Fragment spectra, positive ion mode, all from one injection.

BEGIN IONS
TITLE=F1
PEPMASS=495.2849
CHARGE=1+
70.0653 36 C4H8N+
81.0699 29 C6H9+
91.0543 38 C7H7+
95.0856 26 C7H11+
97.0760 28 C5H9N2+
107.0490 134 C7H7O+
109.1011 102 C8H13+
119.0857 32 C9H11+
121.1011 57 C9H13+
123.0440 60 C7H7O2+
123.1170 50 C9H15+
131.0854 30 C10H11+
133.1008 27 C10H13+
136.0396 27 C7H6NO2+
139.0866 95 C7H11N2O+
143.0857 40 C11H11+
145.0650 69 C10H9O+
147.1168 50 C11H15+
157.0993 42
159.0802 50 C11H11O+
164.0345 27 C8H6NO3+
166.0497 201 C8H8NO3+
173.0960 25 C12H13O+
183.0768 171 C8H11N2O3+
184.0605 64 C8H10NO4+
186.0919 24 C12H12NO+
202.0867 43 C12H12NO2+
213.1638 35 C16H21+
230.0809 59 C13H12NO3+
248.0921 45 C13H14NO4+
251.1799 38 C19H23+
279.1747 49 C20H23O+
293.1903 30 C21H25O+
459.2646 40 C29H35N2O3+
477.2751 258 C29H37N2O4+
495.2853 999 precursor
END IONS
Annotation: C29H39N2O5+; most likely C29H38N2O5 as [M+H]+. No structure assigned. tR 11.6 min.
Structure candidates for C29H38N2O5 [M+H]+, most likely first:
  Ikarugamycin epoxide, CCC1C(C)CC2C3CC4C=CC(O)=C5C(=O)NC(CCCNC(=O)C=CCC4C3C3OC3C12)C5=O (0.14)
  Xanthobaccin C, CCC1CC2CC3C4CC=CC(=O)NCCCC5NC(=O)C(=C5O)C(=O)C=CC4CC(=O)C3C2C1C (0.05)
  not listed (0.81)

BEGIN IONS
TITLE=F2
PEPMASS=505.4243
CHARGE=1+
67.0543 52 C5H7+
69.0697 25 C5H9+
81.0699 198 C6H9+
83.0856 50 C6H11+
93.0698 49 C7H9+
95.0854 238 C7H11+
97.1011 44 C7H13+
105.0698 23 C8H9+
107.0853 49 C8H11+
109.1010 147 C8H13+
111.0802 15 C7H11O+
121.1010 65 C9H13+
123.1167 103 C9H15+
131.0852 21 C10H11+
133.1010 30 C10H13+
135.1164 54 C10H15+
137.1321 59 C10H17+
147.1168 27 C11H15+
149.1322 37 C11H17+
151.1476 28 C11H19+
159.1163 24 C12H15+
161.1327 18 C12H17+
163.1478 17 C12H19+
173.1323 28 C13H17+
177.1267 16 C12H17O+
193.1944 17 C14H25+
209.1534 18 C13H21O2+
223.1688 14 C14H23O2+
251.2005 15 C16H27O2+
265.2156 31 C17H29O2+
279.2318 36 C18H31O2+
293.2472 21 C19H33O2+
349.3094 19 C23H41O2+
363.3246 18 C24H43O2+
487.4146 22 C32H55O3+
505.4241 999 precursor
END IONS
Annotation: Ion formula C32H57O4+; adduct and structure open. tR 11.8 min.

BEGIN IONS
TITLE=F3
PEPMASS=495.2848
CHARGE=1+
70.0651 30 C4H8N+
81.0700 24 C6H9+
91.0541 30 C7H7+
97.0762 29 C5H9N2+
107.0489 127 C7H7O+
109.0283 26 C6H5O2+
109.1011 94 C8H13+
119.0856 31 C9H11+
121.1012 53 C9H13+
123.0438 51 C7H7O2+
129.0699 23 C10H9+
131.0851 31 C10H11+
133.1007 30 C10H13+
136.0391 24 C7H6NO2+
139.0864 83 C7H11N2O+
140.0704 77 C7H10NO2+
143.0852 44 C11H11+
145.0644 64 C10H9O+
147.1165 47 C11H15+
157.0986 40
159.0801 47 C11H11O+
166.0496 203 C8H8NO3+
173.0965 26 C12H13O+
183.0765 150 C8H11N2O3+
184.0604 63 C8H10NO4+
186.0919 24 C12H12NO+
202.0860 46 C12H12NO2+
213.1630 35 C16H21+
230.0815 58 C13H12NO3+
248.0911 41 C13H14NO4+
251.1795 37 C19H23+
279.1743 51 C20H23O+
293.1900 29 C21H25O+
459.2635 40 C29H35N2O3+
477.2738 247 C29H37N2O4+
495.2842 999 precursor
END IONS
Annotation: C29H39N2O5+; most likely C29H38N2O5 as [M+H]+. No structure assigned. tR 11.9 min.
Structure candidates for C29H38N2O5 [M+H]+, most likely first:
  Ikarugamycin epoxide, CCC1C(C)CC2C3CC4C=CC(O)=C5C(=O)NC(CCCNC(=O)C=CCC4C3C3OC3C12)C5=O (0.17)
  Xanthobaccin C, CCC1CC2CC3C4CC=CC(=O)NCCCC5NC(=O)C(=C5O)C(=O)C=CC4CC(=O)C3C2C1C (0.04)
  not listed (0.79)

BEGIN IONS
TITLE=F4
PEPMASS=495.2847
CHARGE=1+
70.0656 50 C4H8N+
93.0695 70 C7H9+
107.0494 209 C7H7O+
109.1015 201 C8H13+
122.0602 136 C7H8NO+
131.0855 47 C10H11+
139.0870 171 C7H11N2O+
145.0647 121 C10H9O+
147.1163 80 C11H15+
159.0803 81 C11H11O+
166.0498 318 C8H8NO3+
173.0958 45 C12H13O+
183.0765 280 C8H11N2O3+
187.1479 35 C14H19+
202.0864 70 C12H12NO2+
229.1591 68 C16H21O+
251.1786 51 C19H23+
264.2686 90
459.2650 57 C29H35N2O3+
477.2749 347 C29H37N2O4+
495.2856 999 precursor
END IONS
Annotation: C29H39N2O5+; most likely C29H38N2O5 as [M+H]+. No structure assigned. tR 11.5 min.
Structure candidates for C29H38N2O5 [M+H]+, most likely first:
  Ikarugamycin epoxide, CCC1C(C)CC2C3CC4C=CC(O)=C5C(=O)NC(CCCNC(=O)C=CCC4C3C3OC3C12)C5=O (0.15)
  Xanthobaccin C, CCC1CC2CC3C4CC=CC(=O)NCCCC5NC(=O)C(=C5O)C(=O)C=CC4CC(=O)C3C2C1C (0.05)
  not listed (0.80)

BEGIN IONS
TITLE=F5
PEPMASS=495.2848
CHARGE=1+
70.0650 36 C4H8N+
79.0544 26 C6H7+
81.0335 26 C5H5O+
91.0543 37 C7H7+
97.0760 31 C5H9N2+
107.0491 137 C7H7O+
109.0283 26 C6H5O2+
109.1010 114 C8H13+
119.0857 30 C9H11+
122.0597 62 C7H8NO+
123.0438 54 C7H7O2+
129.0695 27 C10H9+
131.0851 30 C10H11+
133.1007 38 C10H13+
136.0394 27 C7H6NO2+
139.0865 90 C7H11N2O+
140.0703 85 C7H10NO2+
143.0857 45 C11H11+
145.0646 75 C10H9O+
147.1168 55 C11H15+
157.0987 41
159.0800 40 C11H11O+
166.0495 200 C8H8NO3+
173.0959 24 C12H13O+
183.0765 168 C8H11N2O3+
184.0602 60 C8H10NO4+
202.0864 48 C12H12NO2+
213.1637 39 C16H21+
230.0806 65 C13H12NO3+
248.0914 45 C13H14NO4+
251.1789 36 C19H23+
279.1743 55 C20H23O+
293.1899 28 C21H25O+
459.2632 47 C29H35N2O3+
477.2741 252 C29H37N2O4+
495.2842 999 precursor
END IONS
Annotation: C29H39N2O5+; most likely C29H38N2O5 as [M+H]+. No structure assigned. tR 11.9 min.
Structure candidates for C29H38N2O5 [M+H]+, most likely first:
  Ikarugamycin epoxide, CCC1C(C)CC2C3CC4C=CC(O)=C5C(=O)NC(CCCNC(=O)C=CCC4C3C3OC3C12)C5=O (0.17)
  Xanthobaccin C, CCC1CC2CC3C4CC=CC(=O)NCCCC5NC(=O)C(=C5O)C(=O)C=CC4CC(=O)C3C2C1C (0.04)
  not listed (0.79)

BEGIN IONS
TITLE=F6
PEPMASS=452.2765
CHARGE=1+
83.0853 46 C6H11+
95.0853 56 C7H11+
98.9840 42 H4O4P+
121.1007 46 C9H13+
216.0626 51 C5H15NO6P+
280.2633 117 C18H34NO+
282.2787 382 C18H36NO+
311.2578 999 C19H35O3+
391.2256 57 C19H36O6P+
434.2651 159 C21H41NO6P+
452.2769 361 precursor
END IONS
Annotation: LPE 16:1, C21H42NO7P, [M+H]+; lysophosphatidylethanolamine by its class-specific fragments. tR 11.8 min.

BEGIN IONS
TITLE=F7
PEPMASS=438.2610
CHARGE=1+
81.0700 61 C6H9+
98.9836 49 H4O4P+
121.1008 56 C9H13+
266.2472 106 C17H32NO+
268.2630 999 C17H34NO+
297.2414 868 C18H33O3+
420.2497 167 C20H39NO6P+
438.2607 301 precursor
END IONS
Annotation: Level 3: LPE 15:1 | C20H40NO7P | [M+H]+. tR 11.2 min.

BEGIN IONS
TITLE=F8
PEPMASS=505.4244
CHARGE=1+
67.0543 41 C5H7+
81.0698 152 C6H9+
95.0856 218 C7H11+
97.1007 41 C7H13+
109.1007 120 C8H13+
121.1011 52 C9H13+
123.1165 94 C9H15+
135.1164 47 C10H15+
137.1323 51 C10H17+
147.1166 25 C11H15+
149.1322 30 C11H17+
161.1323 20 C12H17+
173.1319 23 C13H17+
187.1477 14 C14H19+
193.1942 14 C14H25+
209.1534 20 C13H21O2+
279.2326 37 C18H31O2+
293.2472 21 C19H33O2+
505.4247 999 precursor
END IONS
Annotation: Ion formula C32H57O4+; adduct and structure open. tR 11.7 min.

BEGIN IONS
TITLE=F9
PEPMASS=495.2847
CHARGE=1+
70.0651 27 C4H8N+
81.0338 24 C5H5O+
91.0541 34 C7H7+
93.0696 36 C7H9+
97.0759 31 C5H9N2+
105.0697 34 C8H9+
107.0491 122 C7H7O+
109.0284 28 C6H5O2+
109.1011 96 C8H13+
119.0852 28 C9H11+
121.1008 55 C9H13+
123.0439 51 C7H7O2+
131.0852 27 C10H11+
133.1010 28 C10H13+
139.0866 89 C7H11N2O+
140.0702 78 C7H10NO2+
143.0853 40 C11H11+
145.0646 62 C10H9O+
147.1166 52 C11H15+
157.0988 40
159.0802 47 C11H11O+
166.0496 204 C8H8NO3+
173.0958 25 C12H13O+
183.0765 163 C8H11N2O3+
184.0602 60 C8H10NO4+
202.0860 48 C12H12NO2+
213.1637 37 C16H21+
230.0813 60 C13H12NO3+
248.0917 42 C13H14NO4+
251.1790 35 C19H23+
279.1739 53 C20H23O+
293.1896 23 C21H25O+
321.1852 23 C22H25O2+
459.2633 35 C29H35N2O3+
477.2742 240 C29H37N2O4+
495.2844 999 precursor
END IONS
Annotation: C29H39N2O5+; most likely C29H38N2O5 as [M+H]+. No structure assigned. tR 11.8 min.
Structure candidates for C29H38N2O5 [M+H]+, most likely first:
  Ikarugamycin epoxide, CCC1C(C)CC2C3CC4C=CC(O)=C5C(=O)NC(CCCNC(=O)C=CCC4C3C3OC3C12)C5=O (0.17)
  Xanthobaccin C, CCC1CC2CC3C4CC=CC(=O)NCCCC5NC(=O)C(=C5O)C(=O)C=CC4CC(=O)C3C2C1C (0.04)
  not listed (0.79)

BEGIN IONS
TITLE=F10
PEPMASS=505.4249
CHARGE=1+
67.0545 66 C5H7+
81.0699 276 C6H9+
83.0857 69 C6H11+
95.0854 325 C7H11+
97.1010 55 C7H13+
107.0854 72 C8H11+
109.1010 194 C8H13+
111.0803 17 C7H11O+
121.1012 81 C9H13+
123.1168 135 C9H15+
125.0963 23 C8H13O+
133.1011 43 C10H13+
135.1166 80 C10H15+
137.1323 80 C10H17+
147.1169 31 C11H15+
149.1324 45 C11H17+
151.1475 34 C11H19+
159.1167 25 C12H15+
163.1476 23 C12H19+
165.1642 18 C12H21+
173.1323 36 C13H17+
177.1270 16 C12H17O+
179.1804 16 C13H23+
187.1479 15 C14H19+
193.1950 21 C14H25+
209.1533 20 C13H21O2+
223.1694 23 C14H23O2+
237.1836 14 C15H25O2+
251.2008 27 C16H27O2+
265.2165 39 C17H29O2+
279.2315 45 C18H31O2+
293.2479 26 C19H33O2+
363.3256 24 C24H43O2+
505.4247 999 precursor
END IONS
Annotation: Ion formula C32H57O4+; adduct and structure open. tR 12.0 min.

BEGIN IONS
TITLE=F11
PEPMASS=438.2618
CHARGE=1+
83.0856 108 C6H11+
95.0854 66 C7H11+
98.9841 68 H4O4P+
109.1012 53 C8H13+
121.1011 77 C9H13+
135.1168 53 C10H15+
155.0099 52 C3H8O5P+
216.0643 48
266.2485 155 C17H32NO+
268.2635 591 C17H34NO+
297.2428 999 C18H33O3+
420.2515 160 C20H39NO6P+
438.2616 358 precursor
END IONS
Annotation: lysophosphatidylethanolamine; LPE 15:1; C20H40NO7P; [M+H]+. The chain is known only by its carbons and double bonds. tR 11.3 min.

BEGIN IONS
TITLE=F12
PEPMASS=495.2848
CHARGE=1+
79.0543 50 C6H7+
91.0541 50 C7H7+
107.0488 167 C7H7O+
109.1017 99 C8H13+
140.0707 86 C7H10NO2+
145.0645 70 C10H9O+
147.1161 56 C11H15+
159.0785 56
183.0766 197 C8H11N2O3+
229.1571 72 C16H21O+
477.2745 406 C29H37N2O4+
495.2846 999 precursor
END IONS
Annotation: C29H39N2O5+; most likely C29H38N2O5 as [M+H]+. No structure assigned. tR 11.5 min.
Structure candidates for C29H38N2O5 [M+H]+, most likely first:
  Ikarugamycin epoxide, CCC1C(C)CC2C3CC4C=CC(O)=C5C(=O)NC(CCCNC(=O)C=CCC4C3C3OC3C12)C5=O (0.10)
  Xanthobaccin C, CCC1CC2CC3C4CC=CC(=O)NCCCC5NC(=O)C(=C5O)C(=O)C=CC4CC(=O)C3C2C1C (0.10)
  not listed (0.80)

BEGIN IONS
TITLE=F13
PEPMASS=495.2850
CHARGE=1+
93.0696 80 C7H9+
107.0491 139 C7H7O+
122.0593 124 C7H8NO+
123.1167 54 C9H15+
139.0861 117 C7H11N2O+
147.1161 59 C11H15+
159.0804 69 C11H11O+
183.0759 233 C8H11N2O3+
230.0802 63 C13H12NO3+
324.2882 63
477.2752 460 C29H37N2O4+
495.2843 999 precursor
END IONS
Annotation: Ion formula probably C29H39N2O5+. tR 11.4 min.
Structure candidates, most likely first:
  Ikarugamycin epoxide, CCC1C(C)CC2C3CC4C=CC(O)=C5C(=O)NC(CCCNC(=O)C=CCC4C3C3OC3C12)C5=O as [M+H]+ (0.22)
  Dihydromaltophilin, CCC1CC2CC3C4CC=CC(=O)NCCC(O)C5NC(=O)C(=C(O)C=CC4CC(O)C3C2C1C)C5=O as [M+H-H2O]+ (0.13)
  Capsimycin B, CCC1C(C)CC2C3CC4C=CC(=O)C5=C(O)C(CCCNC(=O)C=CCC4C3C3OC3C12)NC5=O as [M+H]+ (0.04)
  10-epi-xanthobaccin C, CCC1CC2CC3C4CC=CC(=O)NCCCC5NC(=O)C(=C(O)C=CC4CC(=O)C3C2C1C)C5=O as [M+H]+ (0.04)
  Xanthobaccin C, CCC1CC2CC3C4CC=CC(=O)NCCCC5NC(=O)C(=C5O)C(=O)C=CC4CC(=O)C3C2C1C as [M+H]+ (0.03)
  not listed (0.54)

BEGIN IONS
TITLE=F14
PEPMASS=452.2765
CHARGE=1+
83.0855 64 C6H11+
95.0854 69 C7H11+
98.9842 68 H4O4P+
121.1010 56 C9H13+
135.1169 50 C10H15+
155.0099 41 C3H8O5P+
216.0624 51 C5H15NO6P+
280.2632 164 C18H34NO+
282.2788 513 C18H36NO+
311.2574 999 C19H35O3+
391.2246 59 C19H36O6P+
434.2658 174 C21H41NO6P+
452.2759 361 precursor
END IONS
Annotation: [M+H]+ of LPE 16:1, C21H42NO7P (rule-based lipid annotation). tR 11.8 min.

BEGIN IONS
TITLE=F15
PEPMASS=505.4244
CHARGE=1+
67.0544 43 C5H7+
69.0701 22 C5H9+
81.0698 151 C6H9+
83.0855 41 C6H11+
95.0854 192 C7H11+
97.1010 38 C7H13+
107.0852 48 C8H11+
109.1010 136 C8H13+
111.0800 13 C7H11O+
121.1007 47 C9H13+
123.1166 85 C9H15+
125.0962 14 C8H13O+
133.1012 28 C10H13+
135.1164 45 C10H15+
137.1323 53 C10H17+
147.1169 26 C11H15+
149.1321 35 C11H17+
151.1480 22 C11H19+
159.1167 19 C12H15+
163.1477 17 C12H19+
165.1635 12 C12H21+
173.1321 28 C13H17+
177.1265 13 C12H17O+
179.1795 11 C13H23+
187.1480 12 C14H19+
195.1378 14 C12H19O2+
209.1537 18 C13H21O2+
223.1685 11 C14H23O2+
251.2006 17 C16H27O2+
265.2162 26 C17H29O2+
279.2313 30 C18H31O2+
293.2470 21 C19H33O2+
349.3104 16 C23H41O2+
363.3261 16 C24H43O2+
487.4141 23 C32H55O3+
505.4243 999 precursor
END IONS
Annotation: Ion formula C32H57O4+; adduct and structure open. tR 11.7 min.

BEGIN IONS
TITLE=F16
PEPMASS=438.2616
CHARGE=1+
83.0856 108 C6H11+
95.0856 51 C7H11+
98.9837 54 H4O4P+
121.1009 84 C9H13+
155.0102 53 C3H8O5P+
216.0630 60 C5H15NO6P+
266.2480 157 C17H32NO+
268.2631 938 C17H34NO+
297.2423 999 C18H33O3+
420.2511 135 C20H39NO6P+
438.2621 316 precursor
END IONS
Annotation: lysophosphatidylethanolamine; LPE 15:1; C20H40NO7P; [M+H]+. tR 11.3 min.

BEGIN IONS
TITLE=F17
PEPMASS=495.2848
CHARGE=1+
79.0543 38 C6H7+
93.0700 45 C7H9+
107.0488 132 C7H7O+
109.1011 120 C8H13+
121.1012 76 C9H13+
139.0866 100 C7H11N2O+
147.1167 54 C11H15+
166.0493 161 C8H8NO3+
183.0769 196 C8H11N2O3+
230.0809 44 C13H12NO3+
248.0903 48 C13H14NO4+
259.1671 111
477.2743 270 C29H37N2O4+
495.2847 999 precursor
END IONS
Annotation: C29H39N2O5+; most likely C29H38N2O5 as [M+H]+. No structure assigned. tR 10.9 min.
Structure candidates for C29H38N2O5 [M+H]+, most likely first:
  Ikarugamycin epoxide, CCC1C(C)CC2C3CC4C=CC(O)=C5C(=O)NC(CCCNC(=O)C=CCC4C3C3OC3C12)C5=O (0.14)
  Xanthobaccin C, CCC1CC2CC3C4CC=CC(=O)NCCCC5NC(=O)C(=C5O)C(=O)C=CC4CC(=O)C3C2C1C (0.05)
  not listed (0.81)

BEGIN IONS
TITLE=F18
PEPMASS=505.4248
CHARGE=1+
67.0543 56 C5H7+
69.0699 26 C5H9+
79.0539 28 C6H7+
81.0698 189 C6H9+
83.0854 51 C6H11+
93.0699 49 C7H9+
95.0853 227 C7H11+
97.1010 42 C7H13+
105.0697 21 C8H9+
107.0851 52 C8H11+
109.1009 147 C8H13+
119.0850 29 C9H11+
121.1009 59 C9H13+
123.1164 101 C9H15+
133.1009 30 C10H13+
135.1162 55 C10H15+
137.1322 59 C10H17+
145.1007 22 C11H13+
147.1165 27 C11H15+
149.1321 34 C11H17+
151.1477 25 C11H19+
159.1163 24 C12H15+
161.1320 20 C12H17+
163.1107 16 C11H15O+
173.1320 28 C13H17+
193.1945 16 C14H25+
195.1375 19 C12H19O2+
209.1535 17 C13H21O2+
251.2001 18 C16H27O2+
265.2159 33 C17H29O2+
279.2315 39 C18H31O2+
293.2466 25 C19H33O2+
349.3094 18 C23H41O2+
363.3257 19 C24H43O2+
487.4136 22 C32H55O3+
505.4245 999 precursor
END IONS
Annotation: Ion formula C32H57O4+; adduct and structure open. tR 12.0 min.

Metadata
Organism or sample type: Pseudoalteromonas
Instrument: impact II
Run details: strain: DL2-H1; medium: agar; extract: Lyophilized
Project: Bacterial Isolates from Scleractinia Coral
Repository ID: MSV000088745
